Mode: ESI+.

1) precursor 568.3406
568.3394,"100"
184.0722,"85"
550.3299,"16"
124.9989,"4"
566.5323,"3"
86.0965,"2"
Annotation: C30H50NO7P, seen as [M+H]+: LPC 22:6. Class: lysophosphatidylcholine. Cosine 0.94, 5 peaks. RT = 1.1 min.
Peak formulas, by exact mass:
m/z 568.3394 precursor
m/z 550.3299 C30H49NO6P+
m/z 184.0722 C5H15NO4P+
m/z 124.9989 C2H6O4P+
m/z 86.0965 C5H12N+

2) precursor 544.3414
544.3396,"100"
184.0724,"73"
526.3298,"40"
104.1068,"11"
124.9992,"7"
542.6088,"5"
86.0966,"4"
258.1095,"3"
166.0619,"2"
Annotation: Lipid: LPC 20:4 (C28H50NO7P, [M+H]+). RT = 1.2 min.
Peak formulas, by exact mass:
m/z 544.3396 precursor
m/z 526.3298 C28H49NO6P+
m/z 184.0724 C5H15NO4P+
m/z 124.9992 C2H6O4P+
m/z 104.1068 C5H14NO+
m/z 86.0966 C5H12N+

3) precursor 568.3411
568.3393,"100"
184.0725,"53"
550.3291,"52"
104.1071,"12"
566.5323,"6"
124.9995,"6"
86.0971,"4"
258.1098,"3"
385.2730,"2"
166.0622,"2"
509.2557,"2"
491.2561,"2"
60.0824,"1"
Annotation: LPC 22:6, C30H50NO7P, [M+H]+; lysophosphatidylcholine by its class-specific fragments. RT = 1.2 min.
Peak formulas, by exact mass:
m/z 568.3393 precursor
m/z 550.3291 C30H49NO6P+
m/z 258.1098 C8H21NO6P+
m/z 184.0725 C5H15NO4P+
m/z 166.0622 C5H13NO3P+
m/z 124.9995 C2H6O4P+
m/z 104.1071 C5H14NO+
m/z 86.0971 C5H12N+

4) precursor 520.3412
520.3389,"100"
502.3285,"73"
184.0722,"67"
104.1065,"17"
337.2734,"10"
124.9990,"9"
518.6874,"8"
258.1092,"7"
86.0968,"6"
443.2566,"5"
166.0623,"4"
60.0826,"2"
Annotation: lysophosphatidylcholine; LPC 18:2; C26H50NO7P; [M+H]+. The chain is known only by its carbons and double bonds. RT = 1.3 min.
Peak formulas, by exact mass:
m/z 520.3389 precursor
m/z 502.3285 C26H49NO6P+
m/z 443.2566 C23H40O6P+
m/z 337.2734 C21H37O3+
m/z 258.1092 C8H21NO6P+
m/z 184.0722 C5H15NO4P+
m/z 166.0623 C5H13NO3P+
m/z 124.9990 C2H6O4P+
m/z 104.1065 C5H14NO+
m/z 86.0968 C5H12N+

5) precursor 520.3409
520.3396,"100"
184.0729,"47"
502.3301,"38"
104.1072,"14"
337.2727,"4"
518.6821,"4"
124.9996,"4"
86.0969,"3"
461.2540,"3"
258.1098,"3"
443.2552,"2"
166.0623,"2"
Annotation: [M+H]+ of LPC 18:2, C26H50NO7P (rule-based lipid annotation). RT = 1.5 min.
Peak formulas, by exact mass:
m/z 520.3396 precursor
m/z 502.3301 C26H49NO6P+
m/z 443.2552 C23H40O6P+
m/z 337.2727 C21H37O3+
m/z 258.1098 C8H21NO6P+
m/z 184.0729 C5H15NO4P+
m/z 124.9996 C2H6O4P+
m/z 104.1072 C5H14NO+
m/z 86.0969 C5H12N+

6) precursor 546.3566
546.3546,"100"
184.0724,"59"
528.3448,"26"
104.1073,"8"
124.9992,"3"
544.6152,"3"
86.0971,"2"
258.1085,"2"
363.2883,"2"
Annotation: Level 3: LPC 20:3 | C28H52NO7P | [M+H]+. The chain is known only by its carbons and double bonds. RT = 1.5 min.
Peak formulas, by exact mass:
m/z 546.3546 precursor
m/z 528.3448 C28H51NO6P+
m/z 184.0724 C5H15NO4P+
m/z 124.9992 C2H6O4P+
m/z 104.1073 C5H14NO+

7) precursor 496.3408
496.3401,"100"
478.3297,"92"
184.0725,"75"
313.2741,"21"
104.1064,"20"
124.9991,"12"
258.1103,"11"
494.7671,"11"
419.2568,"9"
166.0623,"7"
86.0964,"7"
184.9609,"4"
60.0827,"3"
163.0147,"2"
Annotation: Fragments are those of a lysophosphatidylcholine. Mass fits LPC 16:0, C24H50NO7P, as [M+H]+. The spectrum gives chain length, not branching or attachment site. RT = 1.6 min.
Peak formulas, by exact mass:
m/z 496.3401 precursor
m/z 478.3297 C24H49NO6P+
m/z 419.2568 C21H40O6P+
m/z 313.2741 C19H37O3+
m/z 184.0725 C5H15NO4P+
m/z 166.0623 C5H13NO3P+
m/z 124.9991 C2H6O4P+
m/z 104.1064 C5H14NO+
m/z 86.0964 C5H12N+

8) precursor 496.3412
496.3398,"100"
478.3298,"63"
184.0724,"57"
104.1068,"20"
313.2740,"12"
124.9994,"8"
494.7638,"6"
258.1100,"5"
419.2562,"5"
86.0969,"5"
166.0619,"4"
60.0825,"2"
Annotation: Lipid: LPC 16:0 (C24H50NO7P, [M+H]+). The spectrum gives chain length, not branching or attachment site. RT = 1.7 min.
Peak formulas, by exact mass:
m/z 496.3398 precursor
m/z 478.3298 C24H49NO6P+
m/z 419.2562 C21H40O6P+
m/z 313.2740 C19H37O3+
m/z 184.0724 C5H15NO4P+
m/z 166.0619 C5H13NO3P+
m/z 124.9994 C2H6O4P+
m/z 104.1068 C5H14NO+
m/z 86.0969 C5H12N+

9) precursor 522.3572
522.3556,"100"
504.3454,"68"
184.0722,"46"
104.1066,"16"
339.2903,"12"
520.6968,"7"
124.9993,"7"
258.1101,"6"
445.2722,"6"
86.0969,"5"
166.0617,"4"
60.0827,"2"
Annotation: Fragments are those of a lysophosphatidylcholine. Mass fits LPC 18:1, C26H52NO7P, as [M+H]+. Double-bond position and branching are not determined. RT = 1.9 min.
Peak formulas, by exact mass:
m/z 522.3556 precursor
m/z 504.3454 C26H51NO6P+
m/z 445.2722 C23H42O6P+
m/z 339.2903 C21H39O3+
m/z 184.0722 C5H15NO4P+
m/z 166.0617 C5H13NO3P+
m/z 124.9993 C2H6O4P+
m/z 104.1066 C5H14NO+
m/z 86.0969 C5H12N+

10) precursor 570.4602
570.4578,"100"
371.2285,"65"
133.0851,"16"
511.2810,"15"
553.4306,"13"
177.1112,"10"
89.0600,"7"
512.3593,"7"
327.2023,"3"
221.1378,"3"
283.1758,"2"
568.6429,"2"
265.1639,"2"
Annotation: Likely formula C29H60O9 ([M+NH4]+, ion C29H64NO9+). Class: Organooxygen compounds. RT = 1.9 min.
Candidates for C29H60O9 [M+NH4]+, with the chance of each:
0.23 CCCCCCCCCCCC(C)OCCOCCOCCOCCOCCOCCOCCOCCO
0.06 CCCCCCCCCCCCCOCCOCCOCCOCCOCCOCCOCCOCCO
0.03 CCCCCCC(CCCCCC)OCCOCCOCCOCCOCCOCCOCCOCCO (in silico)
0.68 not listed
Peak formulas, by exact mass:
m/z 570.4578 precursor
m/z 553.4306 C29H61O9+
m/z 371.2285 C16H35O9+
m/z 327.2023 C14H31O8+
m/z 221.1378 C10H21O5+
m/z 177.1112 C8H17O4+
m/z 133.0851 C6H13O3+
m/z 89.0600 C4H9O2+

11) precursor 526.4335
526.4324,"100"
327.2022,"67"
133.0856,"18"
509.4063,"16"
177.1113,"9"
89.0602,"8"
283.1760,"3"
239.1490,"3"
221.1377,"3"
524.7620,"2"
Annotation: Likely formula C27H56O8 ([M+NH4]+, ion C27H60NO8+). Class: Organooxygen compounds. RT = 1.9 min.
Peak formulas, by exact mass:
m/z 526.4324 precursor
m/z 509.4063 C27H57O8+
m/z 327.2022 C14H31O8+
m/z 283.1760 C12H27O7+

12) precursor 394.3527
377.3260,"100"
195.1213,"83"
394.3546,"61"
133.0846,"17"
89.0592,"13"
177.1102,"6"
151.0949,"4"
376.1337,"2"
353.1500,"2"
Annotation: Likely formula C21H44O5 ([M+NH4]+, ion C21H48NO5+). Class: Organooxygen compounds. RT = 2.3 min.
Candidates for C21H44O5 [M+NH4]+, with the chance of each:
0.26 2-[2-[2-(2-tridecoxyethoxy)ethoxy]ethoxy]ethanol, CCCCCCCCCCCCCOCCOCCOCCOCCO
0.03 2-[2-[2-[2-(11-methyldodecoxy)ethoxy]ethoxy]ethoxy]ethanol, CC(C)CCCCCCCCCCOCCOCCOCCOCCO
0.71 not listed
Peak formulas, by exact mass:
m/z 394.3546 precursor
m/z 377.3260 C21H45O5+
m/z 195.1213 C8H19O5+

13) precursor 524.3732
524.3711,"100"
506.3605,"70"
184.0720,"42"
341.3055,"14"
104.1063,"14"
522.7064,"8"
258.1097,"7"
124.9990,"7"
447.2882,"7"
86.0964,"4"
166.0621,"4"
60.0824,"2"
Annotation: lysophosphatidylcholine; LPC 18:0; C26H54NO7P; [M+H]+. RT = 2.4 min.
Peak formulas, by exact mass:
m/z 524.3711 precursor
m/z 506.3605 C26H53NO6P+
m/z 447.2882 C23H44O6P+
m/z 341.3055 C21H41O3+
m/z 258.1097 C8H21NO6P+
m/z 184.0720 C5H15NO4P+
m/z 166.0621 C5H13NO3P+
m/z 124.9990 C2H6O4P+
m/z 104.1063 C5H14NO+
m/z 86.0964 C5H12N+

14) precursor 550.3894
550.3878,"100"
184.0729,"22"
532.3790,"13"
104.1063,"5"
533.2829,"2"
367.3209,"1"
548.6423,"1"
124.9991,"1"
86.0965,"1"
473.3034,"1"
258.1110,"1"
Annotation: lysophosphatidylcholine; LPC 20:1; C28H56NO7P; [M+H]+. The chain is known only by its carbons and double bonds. RT = 2.5 min.
Peak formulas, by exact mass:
m/z 550.3878 precursor
m/z 367.3209 C23H43O3+
m/z 184.0729 C5H15NO4P+
m/z 104.1063 C5H14NO+

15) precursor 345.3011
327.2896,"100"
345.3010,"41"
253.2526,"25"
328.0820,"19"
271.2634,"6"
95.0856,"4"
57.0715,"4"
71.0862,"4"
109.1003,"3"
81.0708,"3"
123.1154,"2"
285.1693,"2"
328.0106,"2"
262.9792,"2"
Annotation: Composition C20H41O4+; not identified further. Class: Glycerolipids. RT = 3.3 min.
Peak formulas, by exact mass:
m/z 345.3010 precursor
m/z 327.2896 C20H39O3+
m/z 271.2634 C17H35O2+
m/z 253.2526 C17H33O+

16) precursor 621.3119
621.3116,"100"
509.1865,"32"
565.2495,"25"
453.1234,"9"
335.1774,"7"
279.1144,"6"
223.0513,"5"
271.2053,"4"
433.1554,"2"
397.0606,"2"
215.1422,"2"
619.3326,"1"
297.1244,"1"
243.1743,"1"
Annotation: Likely formula C33H50O7P2 ([M+H]+, ion C33H51O7P2+). Class: Benzene and substituted derivatives. RT = 4.9 min.
Candidates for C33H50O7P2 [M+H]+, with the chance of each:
0.30 CC(C)(C)c1ccc(OP2OCC3(CO2)COP(=O)(Oc2ccc(C(C)(C)C)cc2C(C)(C)C)OC3)c(C(C)(C)C)c1
0.04 CC(C)(C)c1ccc(OP2(=O)OCC3(CO2)COP(=O)(c2ccc(C(C)(C)C)cc2C(C)(C)C)OC3)c(C(C)(C)C)c1 (in silico)
0.66 not listed
Peak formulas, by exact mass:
m/z 621.3116 precursor
m/z 565.2495 C29H43O7P2+
m/z 509.1865 C25H35O7P2+
m/z 453.1234 C21H27O7P2+
m/z 433.1554 C19H31O7P2+
m/z 397.0606 C17H19O7P2+
m/z 271.2053 C19H27O+
m/z 223.0513 C11H12O3P+
m/z 215.1422 C15H19O+

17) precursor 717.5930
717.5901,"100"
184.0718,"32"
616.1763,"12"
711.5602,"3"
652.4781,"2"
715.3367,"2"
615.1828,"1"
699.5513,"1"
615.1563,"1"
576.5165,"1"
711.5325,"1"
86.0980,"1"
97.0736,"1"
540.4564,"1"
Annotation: Level 3: SM 35:1;O2 | C40H81N2O6P | [M+H]+. RT = 5.5 min.
Peak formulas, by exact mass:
m/z 717.5901 precursor
m/z 184.0718 C5H15NO4P+

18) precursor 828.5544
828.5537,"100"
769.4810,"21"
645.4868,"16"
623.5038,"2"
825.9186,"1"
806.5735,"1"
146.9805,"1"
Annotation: Likely formula C46H80NO8P ([M+Na]+, ion C46H80NNaO8P+). Class: Glycerophospholipids. RT = 6.2 min.
Peak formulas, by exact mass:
m/z 828.5537 precursor
m/z 769.4810 C43H71NaO8P+

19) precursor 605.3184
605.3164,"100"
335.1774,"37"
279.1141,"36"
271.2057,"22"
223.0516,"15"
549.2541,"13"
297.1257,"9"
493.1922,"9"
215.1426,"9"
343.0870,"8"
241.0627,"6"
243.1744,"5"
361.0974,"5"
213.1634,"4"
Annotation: Tentative: Bis (2,4-di-tert-butylphenyl) pentaerythritol diphosphite (C33H50O6P2, [M+H]+), CC(C)(C)c1ccc(OP2OCC3(CO2)COP(Oc2ccc(C(C)(C)C)cc2C(C)(C)C)OC3)c(C(C)(C)C)c1, or a close isomer. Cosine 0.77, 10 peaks. RT = 7.3 min.
Peak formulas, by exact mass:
m/z 605.3164 precursor
m/z 335.1774 C19H28O3P+
m/z 271.2057 C19H27O+
m/z 243.1744 C17H23O+
m/z 223.0516 C11H12O3P+
m/z 215.1426 C15H19O+
m/z 213.1634 C16H21+

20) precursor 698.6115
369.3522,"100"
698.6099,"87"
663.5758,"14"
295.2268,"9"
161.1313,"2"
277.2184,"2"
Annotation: Likely formula C45H76O4 ([M+NH4]+, ion C45H80NO4+). Class: Steroids and steroid derivatives. RT = 8.6 min.
Peak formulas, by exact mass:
m/z 698.6099 precursor
m/z 369.3522 C27H45+
m/z 295.2268 C18H31O3+

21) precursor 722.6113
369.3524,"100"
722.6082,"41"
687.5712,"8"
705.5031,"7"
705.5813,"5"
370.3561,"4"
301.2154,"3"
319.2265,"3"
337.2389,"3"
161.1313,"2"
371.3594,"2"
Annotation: Lipid CE 20:4;O2 (C47H76O4, [M+NH4]+); chains and positions are not fixed. RT = 8.8 min.
Peak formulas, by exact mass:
m/z 722.6082 precursor
m/z 705.5813 C47H77O4+
m/z 687.5712 C47H75O3+
m/z 369.3524 C27H45+

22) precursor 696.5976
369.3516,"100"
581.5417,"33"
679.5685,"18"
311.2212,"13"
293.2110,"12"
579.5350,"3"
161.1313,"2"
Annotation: Likely formula C45H74O4 ([M+NH4]+, ion C45H78NO4+). Class: Steroids and steroid derivatives. RT = 8.9 min.
Peak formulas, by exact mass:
m/z 679.5685 C45H75O4+
m/z 369.3516 C27H45+
m/z 311.2212 C18H31O4+
m/z 293.2110 C18H29O3+

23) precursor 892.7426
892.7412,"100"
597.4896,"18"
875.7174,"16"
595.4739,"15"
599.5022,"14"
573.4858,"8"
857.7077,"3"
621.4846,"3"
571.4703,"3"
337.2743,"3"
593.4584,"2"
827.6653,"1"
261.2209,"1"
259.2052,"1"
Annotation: Lipid: TG 54:8 (C57H94O6, [M+NH4]+). Sum composition; the individual chains are not resolved. RT = 9.8 min.
Peak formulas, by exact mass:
m/z 892.7412 precursor
m/z 621.4846 C41H65O4+
m/z 599.5022 C39H67O4+
m/z 597.4896 C39H65O4+
m/z 595.4739 C39H63O4+
m/z 593.4584 C39H61O4+
m/z 573.4858 C37H65O4+
m/z 571.4703 C37H63O4+
m/z 337.2743 C21H37O3+
m/z 261.2209 C18H29O+
m/z 259.2052 C18H27O+

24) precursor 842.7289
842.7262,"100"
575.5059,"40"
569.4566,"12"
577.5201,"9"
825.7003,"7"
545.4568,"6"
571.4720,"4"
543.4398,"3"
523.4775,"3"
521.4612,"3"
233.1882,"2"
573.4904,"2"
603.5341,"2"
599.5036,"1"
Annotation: Composition C53H96NO6+; not identified further. Class: Glycerolipids. RT = 10.0 min.
Peak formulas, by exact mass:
m/z 842.7262 precursor
m/z 825.7003 C53H93O6+
m/z 603.5341 C39H71O4+
m/z 575.5059 C37H67O4+
m/z 573.4904 C37H65O4+
m/z 571.4720 C37H63O4+
m/z 569.4566 C37H61O4+
m/z 545.4568 C35H61O4+
m/z 543.4398 C35H59O4+
m/z 233.1882 C16H25O+

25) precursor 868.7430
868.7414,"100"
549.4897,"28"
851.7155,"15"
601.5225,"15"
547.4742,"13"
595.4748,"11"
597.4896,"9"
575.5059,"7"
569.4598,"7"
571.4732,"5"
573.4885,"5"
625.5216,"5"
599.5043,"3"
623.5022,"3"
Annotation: Composition C55H98NO6+; not identified further. Class: Glycerolipids. RT = 10.0 min.
Peak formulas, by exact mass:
m/z 868.7414 precursor
m/z 851.7155 C55H95O6+
m/z 625.5216 C41H69O4+
m/z 623.5022 C41H67O4+
m/z 599.5043 C39H67O4+
m/z 597.4896 C39H65O4+
m/z 595.4748 C39H63O4+
m/z 573.4885 C37H65O4+
m/z 571.4732 C37H63O4+

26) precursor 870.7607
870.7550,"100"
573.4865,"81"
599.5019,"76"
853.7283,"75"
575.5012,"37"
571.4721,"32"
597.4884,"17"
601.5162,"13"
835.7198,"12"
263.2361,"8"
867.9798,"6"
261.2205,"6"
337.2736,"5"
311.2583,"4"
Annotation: Lipid: TG 52:5 (C55H96O6, [M+NH4]+). Sum composition; the individual chains are not resolved. RT = 10.0 min.
Peak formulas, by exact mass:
m/z 870.7550 precursor
m/z 853.7283 C55H97O6+
m/z 835.7198 C55H95O5+
m/z 601.5162 C39H69O4+
m/z 599.5019 C39H67O4+
m/z 597.4884 C39H65O4+
m/z 575.5012 C37H67O4+
m/z 573.4865 C37H65O4+
m/z 571.4721 C37H63O4+
m/z 337.2736 C21H37O3+
m/z 311.2583 C19H35O3+
m/z 263.2361 C18H31O+
m/z 261.2205 C18H29O+

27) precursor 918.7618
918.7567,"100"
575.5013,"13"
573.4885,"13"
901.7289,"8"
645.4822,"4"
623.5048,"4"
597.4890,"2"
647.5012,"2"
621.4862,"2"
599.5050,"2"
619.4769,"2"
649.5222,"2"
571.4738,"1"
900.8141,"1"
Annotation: Level 3: TG 56:9 | C59H96O6 | [M+NH4]+. RT = 10.1 min.
Peak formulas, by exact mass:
m/z 918.7567 precursor
m/z 901.7289 C59H97O6+
m/z 649.5222 C39H71NO6+•
m/z 647.5012 C43H67O4+
m/z 645.4822 C43H65O4+
m/z 623.5048 C41H67O4+
m/z 621.4862 C41H65O4+
m/z 619.4769 C37H65NO6+•
m/z 575.5013 C37H67O4+
m/z 573.4885 C37H65O4+

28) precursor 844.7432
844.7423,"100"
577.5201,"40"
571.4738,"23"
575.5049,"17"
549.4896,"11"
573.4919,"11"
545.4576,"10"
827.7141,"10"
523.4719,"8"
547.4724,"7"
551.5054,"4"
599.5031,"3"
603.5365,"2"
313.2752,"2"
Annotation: Composition C53H98NO6+; not identified further. Class: Glycerolipids. RT = 10.1 min.
Peak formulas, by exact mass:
m/z 844.7423 precursor
m/z 827.7141 C53H95O6+
m/z 603.5365 C39H71O4+
m/z 599.5031 C39H67O4+
m/z 577.5201 C37H69O4+
m/z 575.5049 C37H67O4+
m/z 571.4738 C37H63O4+
m/z 549.4896 C35H65O4+
m/z 547.4724 C35H63O4+
m/z 545.4576 C35H61O4+
m/z 523.4719 C33H63O4+

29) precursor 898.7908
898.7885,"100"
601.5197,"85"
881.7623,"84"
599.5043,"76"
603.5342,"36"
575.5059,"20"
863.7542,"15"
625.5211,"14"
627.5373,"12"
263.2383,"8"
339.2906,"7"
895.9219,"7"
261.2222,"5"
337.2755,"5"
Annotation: triacylglycerol; TG 54:5; C57H100O6; [M+NH4]+. Only the total of carbons and double bonds is known. RT = 10.3 min.
Peak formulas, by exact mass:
m/z 898.7885 precursor
m/z 881.7623 C57H101O6+
m/z 627.5373 C41H71O4+
m/z 625.5211 C41H69O4+
m/z 603.5342 C39H71O4+
m/z 601.5197 C39H69O4+
m/z 599.5043 C39H67O4+
m/z 575.5059 C37H67O4+
m/z 261.2222 C18H29O+

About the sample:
Source: Mus musculus
Study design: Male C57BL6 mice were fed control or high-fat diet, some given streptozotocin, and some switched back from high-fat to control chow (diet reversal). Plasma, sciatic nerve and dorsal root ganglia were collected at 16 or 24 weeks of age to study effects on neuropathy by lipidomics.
Time: 24 weeks of age
Material: plasma
Treatment: high-fat diet, diet reversed to control
Strain: C57BL/6
Data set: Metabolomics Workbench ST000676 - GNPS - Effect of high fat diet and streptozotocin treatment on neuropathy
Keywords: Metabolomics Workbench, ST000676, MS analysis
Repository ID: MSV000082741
